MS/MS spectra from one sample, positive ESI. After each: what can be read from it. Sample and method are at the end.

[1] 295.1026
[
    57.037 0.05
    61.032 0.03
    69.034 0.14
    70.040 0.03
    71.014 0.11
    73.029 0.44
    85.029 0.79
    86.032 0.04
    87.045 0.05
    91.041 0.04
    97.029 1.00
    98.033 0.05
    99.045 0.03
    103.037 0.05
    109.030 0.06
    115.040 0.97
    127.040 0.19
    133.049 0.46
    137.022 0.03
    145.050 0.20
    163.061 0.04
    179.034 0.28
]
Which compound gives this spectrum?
Ion formula C11H19O9+; adduct and structure open. Observed at 240 s.
Peak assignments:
179.034 C9H7O4+ (C2H12O5 lost)
145.050 C6H9O4+ (C5H10O5 lost)
133.049 C5H9O4+ (C6H10O5 lost)
127.040 C6H7O3+ (C5H12O6 lost)
115.040 C5H7O3+ (C6H12O6 lost)
97.029 C5H5O2+ (C6H14O7 lost)
85.029 C4H5O2+
73.029 C3H5O2+
71.014 C3H3O2+
69.034 C4H5O+

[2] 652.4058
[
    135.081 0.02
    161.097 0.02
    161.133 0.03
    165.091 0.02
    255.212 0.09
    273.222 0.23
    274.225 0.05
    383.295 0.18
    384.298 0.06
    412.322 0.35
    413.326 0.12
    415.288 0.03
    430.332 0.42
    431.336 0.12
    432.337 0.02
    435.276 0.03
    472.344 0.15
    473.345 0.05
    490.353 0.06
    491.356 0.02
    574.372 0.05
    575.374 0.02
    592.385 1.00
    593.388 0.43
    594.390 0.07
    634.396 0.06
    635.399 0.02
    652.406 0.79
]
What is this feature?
Ion C35H58NO10+, likely [M+H]+ of C35H57NO10; structure open. Observed at 241 s.
Peak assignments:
652.406 C35H58NO10+ (precursor)
634.396 C35H56NO9+ (H2O lost)
592.385 C33H54NO8+ (C2H4O2 lost)
490.353 C29H48NO5+ (C6H10O5 lost)
472.344 C29H46NO4+ (C6H12O6 lost)
430.332 C27H44NO3+
412.322 C27H42NO2+
383.295 C26H39O2+
273.222 C19H29O+
255.212 C19H27+
Structure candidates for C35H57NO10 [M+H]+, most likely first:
CC(=O)OC1CC(CO)CNC12OC1CC3C4CCC5CC(OC6OC(CO)C(O)C(O)C6O)CCC5(C)C4CCC3(C)C1C2C (in silico), p=0.15
none of these, p=0.85

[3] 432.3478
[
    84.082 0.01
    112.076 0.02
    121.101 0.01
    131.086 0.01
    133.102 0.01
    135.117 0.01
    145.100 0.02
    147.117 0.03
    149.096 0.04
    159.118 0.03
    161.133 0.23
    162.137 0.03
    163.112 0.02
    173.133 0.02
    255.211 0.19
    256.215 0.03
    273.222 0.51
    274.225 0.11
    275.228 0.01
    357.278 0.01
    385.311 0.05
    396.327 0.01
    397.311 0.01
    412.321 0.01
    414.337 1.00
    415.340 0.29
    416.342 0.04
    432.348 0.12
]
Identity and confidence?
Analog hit: 22,26-Imino-5alpha-cholestan-3beta,16beta-diol | CC1CCC(C(C)C2C(O)CC3C4CCC5CC(O)CCC5(C)C4CCC32C)NC1 | [M+H]+ | delta +13.9793 | +O -H2. So [M+H]+ of C27H45NO3. The formula is firmer than the structure. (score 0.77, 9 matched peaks). Observed at 243 s.
Peak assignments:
432.348 C27H46NO3+ (precursor)
414.337 C27H44NO2+ (H2O lost)
396.327 C27H42NO+ (2 H2O lost)
273.222 C19H29O+ (C8H17NO2 lost)
255.211 C19H27+ (C8H19NO3 lost)
173.133 C13H17+
161.133 C12H17+
159.118 C12H15+
147.117 C11H15+

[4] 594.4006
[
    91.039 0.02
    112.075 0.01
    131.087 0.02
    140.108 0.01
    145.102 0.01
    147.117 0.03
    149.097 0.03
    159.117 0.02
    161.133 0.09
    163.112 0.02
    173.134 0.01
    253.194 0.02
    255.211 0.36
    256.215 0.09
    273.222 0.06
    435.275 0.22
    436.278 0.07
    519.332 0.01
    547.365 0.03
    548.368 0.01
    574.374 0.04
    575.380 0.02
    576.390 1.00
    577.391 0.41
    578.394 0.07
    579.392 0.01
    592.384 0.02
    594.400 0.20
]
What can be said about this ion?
Ion C33H56NO8+, likely [M+H]+ of C33H55NO8; structure open. Observed at 244 s.
Peak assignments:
594.400 C33H56NO8+ (precursor)
576.390 C33H54NO7+ (H2O lost)
435.275 C25H39O6+ (C8H17NO2 lost)
273.222 C19H29O+
255.211 C19H27+
161.133 C12H17+
Structure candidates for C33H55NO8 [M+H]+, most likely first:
CC1CNC2(OC3CC4C5CCC6CC(OC7OC(CO)C(O)C(O)C7O)CCC6(C)C5CCC4(C)C3C2C)C(O)C1 (in silico), p=0.18
none of these, p=0.82

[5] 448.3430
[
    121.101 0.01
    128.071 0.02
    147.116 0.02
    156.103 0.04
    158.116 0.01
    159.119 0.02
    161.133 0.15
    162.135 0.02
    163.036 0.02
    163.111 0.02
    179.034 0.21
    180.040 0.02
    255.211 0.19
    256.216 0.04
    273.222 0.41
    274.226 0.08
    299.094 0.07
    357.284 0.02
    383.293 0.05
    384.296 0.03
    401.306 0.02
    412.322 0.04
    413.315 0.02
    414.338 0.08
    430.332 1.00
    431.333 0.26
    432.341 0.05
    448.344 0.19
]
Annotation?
Ion formula C27H46NO4+; adduct and structure open. Class: Steroids and steroid derivatives. Observed at 246 s.
Peak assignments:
448.344 C27H46NO4+ (precursor)
430.332 C27H44NO3+ (H2O lost)
412.322 C27H42NO2+ (2 H2O lost)
273.222 C19H29O+ (C8H17NO3 lost)
255.211 C19H27+ (C8H19NO4 lost)
179.034 C9H7O4+
161.133 C12H17+

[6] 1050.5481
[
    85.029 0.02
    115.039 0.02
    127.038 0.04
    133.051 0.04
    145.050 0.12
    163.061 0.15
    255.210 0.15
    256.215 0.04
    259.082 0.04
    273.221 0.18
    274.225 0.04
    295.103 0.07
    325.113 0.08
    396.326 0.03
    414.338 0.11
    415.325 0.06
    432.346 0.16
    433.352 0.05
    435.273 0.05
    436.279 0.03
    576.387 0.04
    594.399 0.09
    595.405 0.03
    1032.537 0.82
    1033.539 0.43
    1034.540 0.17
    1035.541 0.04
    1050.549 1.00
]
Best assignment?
Ion C50H84NO22+, likely [M+H]+ of C50H83NO22; structure open. Observed at 247 s.
Peak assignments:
1050.549 C50H84NO22+ (precursor)
1032.537 C50H82NO21+ (H2O lost)
414.338 C27H44NO2+
396.326 C27H42NO+
325.113 C12H21O10+
295.103 C11H19O9+
259.082 C11H15O7+
163.061 C6H11O5+
145.050 C6H9O4+
127.038 C6H7O3+
Structure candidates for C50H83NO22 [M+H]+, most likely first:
Lycoperoside H, CC1CNC2C(C)C3C(CC4C5CCC6CC(OC7OC(CO)C(OC8OC(CO)C(O)C(OC9OCC(O)C(O)C9O)C8OC8OC(CO)C(O)C(O)C8O)C(O)C7O)CCC6(C)C5CCC43C)OC2(O)C1, p=0.18
CC1CNC2(OC3CC4C5CCC6CC(OC7OC(CO)C(OC8OC(CO)C(O)C(OC9OCC(O)C(O)C9O)C8OC8OC(CO)C(O)C(O)C8O)C(O)C7O)CCC6(C)C5CCC4(C)C3C2C)C(O)C1 (in silico), p=0.15
none of these, p=0.67

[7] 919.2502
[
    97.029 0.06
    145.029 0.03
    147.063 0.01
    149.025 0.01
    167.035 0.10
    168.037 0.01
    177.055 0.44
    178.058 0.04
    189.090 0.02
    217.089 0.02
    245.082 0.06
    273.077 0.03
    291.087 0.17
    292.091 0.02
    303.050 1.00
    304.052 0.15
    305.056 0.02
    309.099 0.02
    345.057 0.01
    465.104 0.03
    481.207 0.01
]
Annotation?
Ion formula C42H47O23+; adduct and structure open. Observed at 249 s.
Peak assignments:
303.050 C15H11O7+
291.087 C15H15O6+
245.082 C14H13O4+
177.055 C10H9O3+
167.035 C8H7O4+
97.029 C5H5O2+

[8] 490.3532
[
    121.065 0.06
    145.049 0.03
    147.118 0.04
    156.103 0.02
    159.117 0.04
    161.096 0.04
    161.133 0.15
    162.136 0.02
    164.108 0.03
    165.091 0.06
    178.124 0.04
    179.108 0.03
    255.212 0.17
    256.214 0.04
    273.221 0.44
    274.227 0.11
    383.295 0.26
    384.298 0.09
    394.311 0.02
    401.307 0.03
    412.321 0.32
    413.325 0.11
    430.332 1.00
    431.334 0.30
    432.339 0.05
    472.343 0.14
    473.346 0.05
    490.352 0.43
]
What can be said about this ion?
Ion C29H48NO5+, likely [M+H]+ of C29H47NO5; structure open. Observed at 253 s.
Peak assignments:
490.352 C29H48NO5+ (precursor)
472.343 C29H46NO4+ (H2O lost)
430.332 C27H44NO3+ (C2H4O2 lost)
412.321 C27H42NO2+ (C2H6O3 lost)
383.295 C26H39O2+ (C3H9NO3 lost)
273.221 C19H29O+
255.212 C19H27+
178.124 C11H16NO+
165.091 C10H13O2+
161.133 C12H17+
121.065 C8H9O+
Structure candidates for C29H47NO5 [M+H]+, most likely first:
CC(=O)OC1CC(CO)CNC12OC1CC3C4CCC5CC(O)CCC5(C)C4CCC3(C)C1C2C (in silico), p=0.15
CC(=O)OC1CCC2(C)C(CCC3C2CCC2(C)C3CC3OC4(NCC(CO)CC4O)C(C)C32)C1 (in silico), p=0.03
none of these, p=0.82

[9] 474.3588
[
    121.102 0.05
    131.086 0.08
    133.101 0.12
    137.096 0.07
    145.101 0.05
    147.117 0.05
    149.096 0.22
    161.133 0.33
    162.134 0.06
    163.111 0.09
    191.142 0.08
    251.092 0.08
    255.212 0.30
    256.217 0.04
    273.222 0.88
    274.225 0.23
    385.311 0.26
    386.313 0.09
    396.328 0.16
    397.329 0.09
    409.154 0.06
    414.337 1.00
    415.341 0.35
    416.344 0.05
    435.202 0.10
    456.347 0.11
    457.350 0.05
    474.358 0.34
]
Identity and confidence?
Ion formula C29H48NO4+; adduct and structure open. Observed at 257 s.
Peak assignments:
474.358 C29H48NO4+ (precursor)
456.347 C29H46NO3+ (H2O lost)
414.337 C27H44NO2+ (C2H4O2 lost)
396.328 C27H42NO+ (C2H6O3 lost)
385.311 C26H41O2+ (C3H7NO2 lost)
273.222 C19H29O+
255.212 C19H27+
163.111 C11H15O+
161.133 C12H17+
149.096 C10H13O+
147.117 C11H15+
145.101 C11H13+
137.096 C9H13O+
133.101 C10H13+
131.086 C10H11+
121.102 C9H13+

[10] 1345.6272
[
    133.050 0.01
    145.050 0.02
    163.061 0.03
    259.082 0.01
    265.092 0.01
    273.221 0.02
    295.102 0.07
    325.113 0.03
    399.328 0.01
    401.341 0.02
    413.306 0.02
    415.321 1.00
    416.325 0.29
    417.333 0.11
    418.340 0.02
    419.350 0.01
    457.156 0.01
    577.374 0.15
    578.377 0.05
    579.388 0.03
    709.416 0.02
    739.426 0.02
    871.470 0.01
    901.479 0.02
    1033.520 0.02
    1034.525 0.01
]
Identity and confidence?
No confident match or formula. Observed at 264 s.

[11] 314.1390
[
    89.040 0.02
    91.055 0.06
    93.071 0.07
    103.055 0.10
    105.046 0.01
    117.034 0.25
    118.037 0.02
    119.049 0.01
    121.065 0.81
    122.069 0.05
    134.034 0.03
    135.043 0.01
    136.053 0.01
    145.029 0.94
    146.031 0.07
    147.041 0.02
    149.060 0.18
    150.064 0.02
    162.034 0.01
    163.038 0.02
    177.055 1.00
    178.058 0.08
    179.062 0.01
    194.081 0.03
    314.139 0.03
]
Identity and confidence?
[M+H]+, C18H19NO4, c1c(C=CC(=O)NCCc2ccc(O)cc2)ccc(O)c1OC, feruloyltyramine [level 2] A positional isomer or stereoisomer could give the same spectrum. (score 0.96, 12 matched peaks). Observed at 265 s.
Peak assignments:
314.139 C18H20NO4+ (precursor)
194.081 C10H12NO3+ (*NC(=O)C=Cc1ccc(O)c(OC)c1)
177.055 C10H9O3+ feruloyl acylium
149.060 C9H9O2+ (*C=Cc1ccc(O)c(OC)c1)
145.029 C9H5O2+ (C9H15NO2 lost)
121.065 C8H9O+ (*CCc1ccc(O)cc1)
117.034 C8H5O+ (C10H15NO3 lost)
103.055 C8H7+
93.071 C7H9+
91.055 C7H7+ benzyl/tropylium
89.040 C7H5+

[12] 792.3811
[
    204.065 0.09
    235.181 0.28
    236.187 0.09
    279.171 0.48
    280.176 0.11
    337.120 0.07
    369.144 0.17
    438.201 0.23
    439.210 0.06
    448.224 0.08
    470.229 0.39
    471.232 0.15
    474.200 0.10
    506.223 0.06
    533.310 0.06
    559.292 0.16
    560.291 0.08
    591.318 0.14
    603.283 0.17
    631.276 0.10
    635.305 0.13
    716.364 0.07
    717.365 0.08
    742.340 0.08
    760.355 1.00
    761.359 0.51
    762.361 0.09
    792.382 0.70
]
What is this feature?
No confident match or formula. Observed at 265 s.

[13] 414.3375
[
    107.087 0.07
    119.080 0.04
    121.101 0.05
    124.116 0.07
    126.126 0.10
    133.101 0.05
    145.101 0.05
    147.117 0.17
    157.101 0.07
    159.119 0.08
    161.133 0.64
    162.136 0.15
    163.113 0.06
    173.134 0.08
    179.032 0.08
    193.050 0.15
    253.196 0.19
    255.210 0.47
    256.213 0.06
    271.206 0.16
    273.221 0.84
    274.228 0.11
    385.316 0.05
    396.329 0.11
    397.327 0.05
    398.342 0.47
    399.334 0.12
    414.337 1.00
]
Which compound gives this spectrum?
Ion formula C27H44NO2+; adduct and structure open. Possibly formed in the source. Observed at 269 s.
Peak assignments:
414.337 C27H44NO2+ (precursor)
273.221 C19H29O+ (C8H15NO lost)
271.206 C19H27O+ (C8H17NO lost)
255.210 C19H27+ (C8H17NO2 lost)
253.196 C19H25+ (C8H19NO2 lost)
173.134 C13H17+
161.133 C12H17+
157.101 C12H13+
147.117 C11H15+
145.101 C11H13+
133.101 C10H13+
121.101 C9H13+

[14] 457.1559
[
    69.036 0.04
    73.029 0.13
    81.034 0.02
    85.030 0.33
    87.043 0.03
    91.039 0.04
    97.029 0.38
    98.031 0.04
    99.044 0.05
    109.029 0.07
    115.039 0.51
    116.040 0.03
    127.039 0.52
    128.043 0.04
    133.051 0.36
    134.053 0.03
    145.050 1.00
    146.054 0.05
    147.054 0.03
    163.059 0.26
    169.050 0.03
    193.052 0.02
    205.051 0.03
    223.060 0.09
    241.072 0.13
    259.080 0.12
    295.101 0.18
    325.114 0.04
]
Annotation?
Ion formula C17H29O14+; adduct and structure open. Observed at 269 s.
Peak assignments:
325.114 C12H21O10+ (C5H8O4 lost)
241.072 C11H13O6+
223.060 C11H11O5+
145.050 C6H9O4+
133.051 C5H9O4+
127.039 C6H7O3+
115.039 C5H7O3+
109.029 C6H5O2+
99.044 C5H7O2+
97.029 C5H5O2+
85.030 C4H5O2+
73.029 C3H5O2+

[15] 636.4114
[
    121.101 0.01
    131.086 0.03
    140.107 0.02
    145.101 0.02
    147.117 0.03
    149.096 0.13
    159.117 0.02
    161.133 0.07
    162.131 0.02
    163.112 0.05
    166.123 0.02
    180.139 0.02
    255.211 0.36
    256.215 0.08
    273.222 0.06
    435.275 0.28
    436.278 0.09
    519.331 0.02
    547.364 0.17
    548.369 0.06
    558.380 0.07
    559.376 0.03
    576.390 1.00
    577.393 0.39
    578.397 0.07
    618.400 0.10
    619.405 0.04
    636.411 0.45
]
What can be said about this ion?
Ion C35H58NO9+, likely [M+H]+ of C35H57NO9; structure open. Observed at 270 s.
Peak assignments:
636.411 C35H58NO9+ (precursor)
618.400 C35H56NO8+ (H2O lost)
576.390 C33H54NO7+ (C2H4O2 lost)
558.380 C33H52NO6+ (C2H6O3 lost)
547.364 C32H51O7+ (C3H7NO2 lost)
435.275 C25H39O6+
273.222 C19H29O+
255.211 C19H27+
163.112 C11H15O+
161.133 C12H17+
149.096 C10H13O+
Structure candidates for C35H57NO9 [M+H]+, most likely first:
CC(=O)OC1CC(C)CNC12OC1CC3C4CCC5CC(OC6OC(CO)C(O)C(O)C6O)CCC5(C)C4CCC3(C)C1C2C (in silico), p=0.19
none of these, p=0.81

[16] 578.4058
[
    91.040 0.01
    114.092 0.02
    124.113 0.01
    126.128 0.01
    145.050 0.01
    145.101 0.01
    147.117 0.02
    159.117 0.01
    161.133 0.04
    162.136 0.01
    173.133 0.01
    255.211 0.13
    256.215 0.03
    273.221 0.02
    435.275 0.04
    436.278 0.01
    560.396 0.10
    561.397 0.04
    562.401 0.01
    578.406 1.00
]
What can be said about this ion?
Ion formula C33H56NO7+; adduct and structure open. Observed at 272 s.
Peak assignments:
578.406 C33H56NO7+ (precursor)
560.396 C33H54NO6+ (H2O lost)
435.275 C25H39O6+ (C8H17NO lost)
273.221 C19H29O+
255.211 C19H27+
173.133 C13H17+
161.133 C12H17+
159.117 C12H15+
147.117 C11H15+
145.101 C11H13+
145.050 C6H9O4+
126.128 C8H16N+
124.113 C8H14N+
114.092 C6H12NO+
91.040 C3H7O3+

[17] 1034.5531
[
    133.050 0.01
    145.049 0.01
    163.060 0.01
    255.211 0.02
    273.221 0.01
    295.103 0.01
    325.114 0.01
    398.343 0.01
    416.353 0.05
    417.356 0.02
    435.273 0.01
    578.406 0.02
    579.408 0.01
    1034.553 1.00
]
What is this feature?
Tentative: Tomatine (C50H83NO21, [M+H]+), CC1CCC2(NC1)OC1CC3C4CCC5CC(OC6OC(CO)C(OC7OC(CO)C(O)C(OC8OCC(O)C(O)C8O)C7OC7OC(CO)C(O)C(O)C7O)C(O)C6O)CCC5(C)C4CCC3(C)C1C2C, or a close isomer. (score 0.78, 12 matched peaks). Observed at 272 s.
Peak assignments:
1034.553 C50H84NO21+ (precursor)
578.406 C33H56NO7+
416.353 C27H46NO2+
398.343 C27H44NO+
325.114 C12H21O10+
295.103 C11H19O9+
273.221 C19H29O+
255.211 C19H27+
163.060 C6H11O5+
145.049 C6H9O4+
133.050 C5H9O4+

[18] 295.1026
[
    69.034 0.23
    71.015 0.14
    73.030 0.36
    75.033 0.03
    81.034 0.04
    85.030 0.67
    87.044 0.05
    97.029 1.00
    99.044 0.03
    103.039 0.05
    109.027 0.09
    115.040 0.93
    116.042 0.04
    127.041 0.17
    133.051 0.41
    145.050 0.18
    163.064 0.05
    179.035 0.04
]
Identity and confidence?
Ion formula C11H19O9+; adduct and structure open. Observed at 272 s.
Peak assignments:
145.050 C6H9O4+ (C5H10O5 lost)
133.051 C5H9O4+ (C6H10O5 lost)
115.040 C5H7O3+ (C6H12O6 lost)
103.039 C4H7O3+ (C7H12O6 lost)
97.029 C5H5O2+ (C6H14O7 lost)
87.044 C4H7O2+
85.030 C4H5O2+
81.034 C5H5O+
69.034 C4H5O+

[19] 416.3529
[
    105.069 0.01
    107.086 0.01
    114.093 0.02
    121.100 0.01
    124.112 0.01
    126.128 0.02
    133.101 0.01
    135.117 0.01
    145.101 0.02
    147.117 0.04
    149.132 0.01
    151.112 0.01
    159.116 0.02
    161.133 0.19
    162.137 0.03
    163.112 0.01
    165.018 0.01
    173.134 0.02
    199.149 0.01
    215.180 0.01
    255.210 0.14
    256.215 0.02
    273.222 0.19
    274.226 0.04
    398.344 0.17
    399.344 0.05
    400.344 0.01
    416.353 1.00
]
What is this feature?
Tentative: Tomatidine (C27H45NO2, [M+H]+), CC1CCC2(NC1)OC1CC3C4CCC5CC(O)CCC5(C)C4CCC3(C)C1C2C, or a close isomer. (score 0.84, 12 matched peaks). Observed at 273 s.
Peak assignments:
416.353 C27H46NO2+ (precursor)
398.344 C27H44NO+ (H2O lost)
273.222 C19H29O+ (C8H17NO lost)
161.133 C12H17+
147.117 C11H15+
145.101 C11H13+
135.117 C10H15+
126.128 C8H16N+
124.112 C8H14N+
114.093 C6H12NO+
107.086 C8H11+

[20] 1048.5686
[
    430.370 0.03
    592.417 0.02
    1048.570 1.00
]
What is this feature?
Ion formula C51H86NO21+; adduct and structure open. Observed at 283 s.
Peak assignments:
1048.570 C51H86NO21+ (precursor)
430.370 C28H48NO2+

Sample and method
Source: Solanum lycopersicum
Instrument: maXis
Run details: strain: cherry tomato; treatment: fresh; extract: ethanol-water (19:1); organic: yes; setting: Home Garden; method: C18 reverse phase, positive ESI, maXis Impact; material: tomato fruit
Data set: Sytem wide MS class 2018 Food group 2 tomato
